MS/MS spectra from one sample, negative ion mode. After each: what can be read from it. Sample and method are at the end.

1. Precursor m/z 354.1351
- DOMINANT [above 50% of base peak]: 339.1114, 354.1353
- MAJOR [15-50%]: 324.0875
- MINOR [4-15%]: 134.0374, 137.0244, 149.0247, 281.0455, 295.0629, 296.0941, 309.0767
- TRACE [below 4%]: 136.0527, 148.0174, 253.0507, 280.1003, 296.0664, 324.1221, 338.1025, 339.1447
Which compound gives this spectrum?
Likely formula C20H21NO5 ([M-H]-, ion C20H20NO5-). (p = 0.97). CE 27.5.
Peak formulas, by exact mass: 137.0244: C7H5O3- | 149.0247: C8H5O3- | 281.0455: C16H9O5- loss of C4H11N | 296.0941: C17H14NO4- loss of C3H6O | 309.0767: C18H13O5- loss of C2H7N | 324.0875: C18H14NO5- loss of C2H6 | 339.1114: C19H17NO5-• | 354.1353: precursor

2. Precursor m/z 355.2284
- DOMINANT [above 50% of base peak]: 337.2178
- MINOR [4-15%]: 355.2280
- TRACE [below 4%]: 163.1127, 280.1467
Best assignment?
Likely formula C23H32O3 ([M-H]-, ion C23H31O3-). Likely class: Benzene and substituted derivatives. (p = 0.99). CE 27.5.
Candidates for C23H32O3 [M-H]-, with the chance of each: Cc1cc(O)c(C(C)(C)C)cc1C(O)c1cc(C(C)(C)C)c(O)cc1C (in silico), p=0.15 | Cc1cc(C(O)c2cc(C)c(O)c(C(C)(C)C)c2)cc(C(C)(C)C)c1O (in silico), p=0.03 | other, p=0.82
Peak formulas, by exact mass: 337.2178: C23H29O2- loss of H2O | 355.2280: precursor

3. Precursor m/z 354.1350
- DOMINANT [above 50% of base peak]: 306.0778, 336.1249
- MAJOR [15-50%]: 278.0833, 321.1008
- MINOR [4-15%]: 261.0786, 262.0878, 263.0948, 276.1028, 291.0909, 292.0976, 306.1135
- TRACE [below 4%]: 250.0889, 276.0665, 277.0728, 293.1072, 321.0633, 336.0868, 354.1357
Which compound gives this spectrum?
Likely formula C20H21NO5 ([M-H]-, ion C20H20NO5-). (p = 0.98). CE 27.5.
Peak formulas, by exact mass: 262.0878: C17H12NO2- loss of C3H8O3 | 276.1028: C18H14NO2- loss of C2H6O3 | 278.0833: C17H12NO3- loss of C3H8O2 | 292.0976: C18H14NO3- loss of C2H6O2 | 306.0778: C18H12NO4- loss of C2H8O | 306.1135: C19H16NO3- loss of CH4O2 | 321.1008: C19H15NO4-• | 336.1249: C20H18NO4- loss of H2O | 354.1357: precursor

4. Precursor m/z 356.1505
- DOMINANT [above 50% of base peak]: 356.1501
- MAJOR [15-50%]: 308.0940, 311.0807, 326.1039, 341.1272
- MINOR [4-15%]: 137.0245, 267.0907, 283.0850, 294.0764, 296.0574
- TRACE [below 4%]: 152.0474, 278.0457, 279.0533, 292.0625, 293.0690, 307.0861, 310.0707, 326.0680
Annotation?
Likely formula C20H23NO5 ([M-H]-, ion C20H22NO5-). (p = 0.99). CE 27.5.
Candidates for C20H23NO5 [M-H]-, with the chance of each: COc1cc2c(cc1OC)C1CN(C2)Cc2c1cc(OC)c(OC)c2O, p=0.11 | COc1cc2c(cc1O)C(Cc1cc(OC)c(OC)c(OC)c1)=NCC2, p=0.03 | other, p=0.86
Peak formulas, by exact mass: 137.0245: C7H5O3- | 267.0907: C16H13NO3-• | 283.0850: C16H13NO4-• | 294.0764: C17H12NO4- loss of C3H10O | 308.0940: C18H14NO4- loss of C2H8O | 326.1039: C18H16NO5- loss of C2H6 | 341.1272: C19H19NO5-• | 356.1501: precursor

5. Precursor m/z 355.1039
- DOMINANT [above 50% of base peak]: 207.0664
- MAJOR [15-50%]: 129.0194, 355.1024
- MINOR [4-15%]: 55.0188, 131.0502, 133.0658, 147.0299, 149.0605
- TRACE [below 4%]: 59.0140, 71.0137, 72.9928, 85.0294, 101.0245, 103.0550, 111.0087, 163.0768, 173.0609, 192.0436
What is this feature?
Ion formula probably C16H19O9-. (p = 0.81). CE 27.5.
Peak formulas, by exact mass: 55.0188: C3H3O- | 129.0194: C5H5O4- | 131.0502: C9H7O- | 133.0658: C9H9O- | 147.0299: C5H7O5- | 149.0605: C9H9O2- | 207.0664: C11H11O4- | 355.1024: precursor

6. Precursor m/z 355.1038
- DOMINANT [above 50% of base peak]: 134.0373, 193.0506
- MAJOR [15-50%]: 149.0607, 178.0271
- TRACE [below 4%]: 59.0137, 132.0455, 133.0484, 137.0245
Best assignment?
Composition C16H19O9-; not identified further. Likely class: Cinnamic acids and derivatives. (p = 1.00). CE 27.5.
Peak formulas, by exact mass: 134.0373: C8H6O2-• | 149.0607: C9H9O2- | 178.0271: C9H6O4-• | 193.0506: C10H9O4-

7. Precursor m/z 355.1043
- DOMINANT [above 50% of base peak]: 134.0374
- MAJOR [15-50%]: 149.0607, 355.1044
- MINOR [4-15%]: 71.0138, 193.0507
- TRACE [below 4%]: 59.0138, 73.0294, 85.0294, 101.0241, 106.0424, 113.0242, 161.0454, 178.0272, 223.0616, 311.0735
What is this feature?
Composition C16H19O9-; not identified further. Likely class: Cinnamic acids and derivatives. (p = 1.00). CE 27.5.
Peak formulas, by exact mass: 71.0138: C3H3O2- | 134.0374: C8H6O2-• | 149.0607: C9H9O2- | 193.0507: C10H9O4- | 355.1044: precursor

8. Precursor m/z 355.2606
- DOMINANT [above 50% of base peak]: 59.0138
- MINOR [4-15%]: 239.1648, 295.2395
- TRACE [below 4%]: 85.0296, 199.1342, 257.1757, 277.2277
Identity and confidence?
Ion formula probably C19H35N2O4-. (p = 0.73). CE 27.5.
Peak formulas, by exact mass: 59.0138: C2H3O2- | 239.1648: C14H23O3- | 295.2395: C17H31N2O2- loss of C2H4O2

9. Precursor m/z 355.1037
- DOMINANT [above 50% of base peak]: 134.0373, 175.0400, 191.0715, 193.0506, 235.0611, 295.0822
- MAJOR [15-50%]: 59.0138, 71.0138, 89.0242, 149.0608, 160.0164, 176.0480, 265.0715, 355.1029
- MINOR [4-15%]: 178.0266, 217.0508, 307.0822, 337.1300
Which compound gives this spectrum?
Composition C16H19O9-; not identified further. Likely class: Cinnamic acids and derivatives. (p = 1.00). CE 27.5.
Peak formulas, by exact mass: 59.0138: C2H3O2- | 71.0138: C3H3O2- | 89.0242: C3H5O3- | 134.0373: C8H6O2-• | 149.0608: C9H9O2- | 175.0400: C10H7O3- | 176.0480: C10H8O3-• | 178.0266: C9H6O4-• | 191.0715: C11H11O3- | 193.0506: C10H9O4- | 217.0508: C12H9O4- | 235.0611: C12H11O5- | 265.0715: C13H13O6- loss of C3H6O3 | 295.0822: C14H15O7- loss of C2H4O2 | 307.0822: C15H15O7- loss of CH4O2 | 355.1029: precursor

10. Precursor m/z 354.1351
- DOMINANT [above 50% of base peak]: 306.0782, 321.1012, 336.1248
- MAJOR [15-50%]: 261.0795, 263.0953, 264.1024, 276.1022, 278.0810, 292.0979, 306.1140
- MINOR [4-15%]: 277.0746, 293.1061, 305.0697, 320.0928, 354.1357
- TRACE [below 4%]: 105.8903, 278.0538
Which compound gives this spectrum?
Likely formula C20H21NO5 ([M-H]-, ion C20H20NO5-). (p = 0.98). CE 27.5.
Peak formulas, by exact mass: 261.0795: C17H11NO2-• | 263.0953: C17H13NO2-• | 264.1024: C17H14NO2- loss of C3H6O3 | 276.1022: C18H14NO2- loss of C2H6O3 | 292.0979: C18H14NO3- loss of C2H6O2 | 306.0782: C18H12NO4- loss of C2H8O | 306.1140: C19H16NO3- loss of CH4O2 | 320.0928: C19H14NO4- loss of CH6O | 321.1012: C19H15NO4-• | 336.1248: C20H18NO4- loss of H2O | 354.1357: precursor

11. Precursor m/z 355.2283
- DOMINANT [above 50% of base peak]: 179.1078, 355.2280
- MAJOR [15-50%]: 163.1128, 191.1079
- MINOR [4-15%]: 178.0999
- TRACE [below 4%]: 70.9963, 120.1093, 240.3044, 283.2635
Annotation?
Likely formula C23H32O3 ([M-H]-, ion C23H31O3-). Likely class: Benzene and substituted derivatives. (p = 1.00). CE 27.5.
Peak formulas, by exact mass: 163.1128: C11H15O- | 179.1078: C11H15O2- | 191.1079: C12H15O2- | 355.2280: precursor

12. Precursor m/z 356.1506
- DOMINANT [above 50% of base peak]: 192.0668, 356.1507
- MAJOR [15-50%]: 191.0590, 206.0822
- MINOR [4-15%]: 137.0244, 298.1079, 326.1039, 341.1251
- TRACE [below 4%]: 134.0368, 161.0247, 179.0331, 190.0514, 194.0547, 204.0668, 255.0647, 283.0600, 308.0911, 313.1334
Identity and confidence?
Likely formula C20H23NO5 ([M-H]-, ion C20H22NO5-). (p = 0.99). CE 27.5.
Peak formulas, by exact mass: 137.0244: C7H5O3- | 191.0590: C10H9NO3-• | 192.0668: C10H10NO3- | 206.0822: C11H12NO3- | 298.1079: C17H16NO4- loss of C3H6O | 326.1039: C18H16NO5- loss of C2H6 | 356.1507: precursor

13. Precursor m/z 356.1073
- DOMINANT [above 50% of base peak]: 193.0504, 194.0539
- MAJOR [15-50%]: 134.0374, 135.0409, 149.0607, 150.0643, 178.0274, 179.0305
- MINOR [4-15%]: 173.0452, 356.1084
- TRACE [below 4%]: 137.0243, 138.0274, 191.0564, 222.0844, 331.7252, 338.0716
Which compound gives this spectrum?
Not annotated. CE 27.5.

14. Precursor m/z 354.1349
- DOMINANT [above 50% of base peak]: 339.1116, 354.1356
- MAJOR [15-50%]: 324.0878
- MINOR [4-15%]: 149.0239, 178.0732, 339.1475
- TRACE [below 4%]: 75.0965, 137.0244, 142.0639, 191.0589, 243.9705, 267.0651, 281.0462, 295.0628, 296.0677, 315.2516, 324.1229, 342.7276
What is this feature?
Composition C20H20NO5-; not identified further. (p = 1.00). CE 27.5.
Peak formulas, by exact mass: 149.0239: C8H5O3- | 178.0732: C6H12NO5- | 324.0878: C18H14NO5- loss of C2H6 | 339.1116: C19H17NO5-• | 354.1356: precursor

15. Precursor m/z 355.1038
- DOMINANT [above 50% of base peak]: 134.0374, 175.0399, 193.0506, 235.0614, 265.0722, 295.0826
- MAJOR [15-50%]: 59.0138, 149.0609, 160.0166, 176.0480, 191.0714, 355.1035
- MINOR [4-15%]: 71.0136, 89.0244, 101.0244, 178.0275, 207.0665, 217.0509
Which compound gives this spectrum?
Composition C16H19O9-; not identified further. Likely class: Cinnamic acids and derivatives. (p = 1.00). CE 27.5.
Peak formulas, by exact mass: 59.0138: C2H3O2- | 71.0136: C3H3O2- | 89.0244: C3H5O3- | 101.0244: C4H5O3- | 134.0374: C8H6O2-• | 149.0609: C9H9O2- | 175.0399: C10H7O3- | 176.0480: C10H8O3-• | 178.0275: C9H6O4-• | 191.0714: C11H11O3- | 193.0506: C10H9O4- | 207.0665: C11H11O4- | 217.0509: C12H9O4- | 235.0614: C12H11O5- | 265.0722: C13H13O6- loss of C3H6O3 | 295.0826: C14H15O7- loss of C2H4O2 | 355.1035: precursor

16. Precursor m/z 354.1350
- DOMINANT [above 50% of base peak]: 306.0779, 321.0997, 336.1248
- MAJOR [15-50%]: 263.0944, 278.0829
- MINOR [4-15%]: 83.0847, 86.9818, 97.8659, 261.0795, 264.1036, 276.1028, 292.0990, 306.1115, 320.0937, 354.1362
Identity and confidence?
Likely formula C20H21NO5 ([M-H]-, ion C20H20NO5-). (p = 0.98). CE 27.5.
Peak formulas, by exact mass: 263.0944: C17H13NO2-• | 264.1036: C17H14NO2- loss of C3H6O3 | 276.1028: C18H14NO2- loss of C2H6O3 | 278.0829: C17H12NO3- loss of C3H8O2 | 292.0990: C18H14NO3- loss of C2H6O2 | 306.0779: C18H12NO4- loss of C2H8O | 320.0937: C19H14NO4- loss of CH6O | 321.0997: C19H15NO4-• | 336.1248: C20H18NO4- loss of H2O | 354.1362: precursor

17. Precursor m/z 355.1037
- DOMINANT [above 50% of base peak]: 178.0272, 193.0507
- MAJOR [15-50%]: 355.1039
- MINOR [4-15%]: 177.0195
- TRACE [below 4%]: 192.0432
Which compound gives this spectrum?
Composition C16H19O9-; not identified further. (p = 1.00). CE 27.5.
Peak formulas, by exact mass: 177.0195: C9H5O4- | 178.0272: C9H6O4-• | 193.0507: C10H9O4- | 355.1039: precursor

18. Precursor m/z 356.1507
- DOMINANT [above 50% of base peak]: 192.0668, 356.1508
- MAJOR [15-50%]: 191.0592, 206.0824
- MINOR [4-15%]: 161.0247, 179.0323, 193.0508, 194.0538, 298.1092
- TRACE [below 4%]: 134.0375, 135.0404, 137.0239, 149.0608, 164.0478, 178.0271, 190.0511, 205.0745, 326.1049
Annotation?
Likely formula C20H23NO5 ([M-H]-, ion C20H22NO5-). (p = 0.98). CE 27.5.
Peak formulas, by exact mass: 161.0247: C9H5O3- | 191.0592: C10H9NO3-• | 192.0668: C10H10NO3- | 193.0508: C10H9O4- | 206.0824: C11H12NO3- | 298.1092: C17H16NO4- loss of C3H6O | 356.1508: precursor

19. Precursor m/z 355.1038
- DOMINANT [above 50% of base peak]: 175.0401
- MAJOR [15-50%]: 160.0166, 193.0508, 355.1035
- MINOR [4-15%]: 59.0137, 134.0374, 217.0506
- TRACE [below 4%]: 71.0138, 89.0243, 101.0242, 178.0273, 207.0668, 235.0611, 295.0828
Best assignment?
Composition C16H19O9-; not identified further. Likely class: Cinnamic acids and derivatives. (p = 1.00). CE 27.5.
Peak formulas, by exact mass: 59.0137: C2H3O2- | 134.0374: C8H6O2-• | 175.0401: C10H7O3- | 193.0508: C10H9O4- | 217.0506: C12H9O4- | 355.1035: precursor

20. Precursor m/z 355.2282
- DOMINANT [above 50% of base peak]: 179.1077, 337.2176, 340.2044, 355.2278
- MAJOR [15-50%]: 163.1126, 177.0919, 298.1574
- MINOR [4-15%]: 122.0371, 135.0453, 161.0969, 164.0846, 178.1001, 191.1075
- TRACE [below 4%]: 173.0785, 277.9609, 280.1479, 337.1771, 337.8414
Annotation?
Likely formula C23H32O3 ([M-H]-, ion C23H31O3-). (p = 0.98). CE 27.5.
Peak formulas, by exact mass: 135.0453: C8H7O2- | 161.0969: C11H13O- | 163.1126: C11H15O- | 164.0846: C10H12O2-• | 177.0919: C11H13O2- | 178.1001: C11H14O2-• | 179.1077: C11H15O2- | 191.1075: C12H15O2- | 298.1574: C19H22O3-• | 337.2176: C23H29O2- loss of H2O | 340.2044: C22H28O3-• | 355.2278: precursor

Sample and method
Study organism: Coptis chinensis
MS platform: Q Exactive
Study: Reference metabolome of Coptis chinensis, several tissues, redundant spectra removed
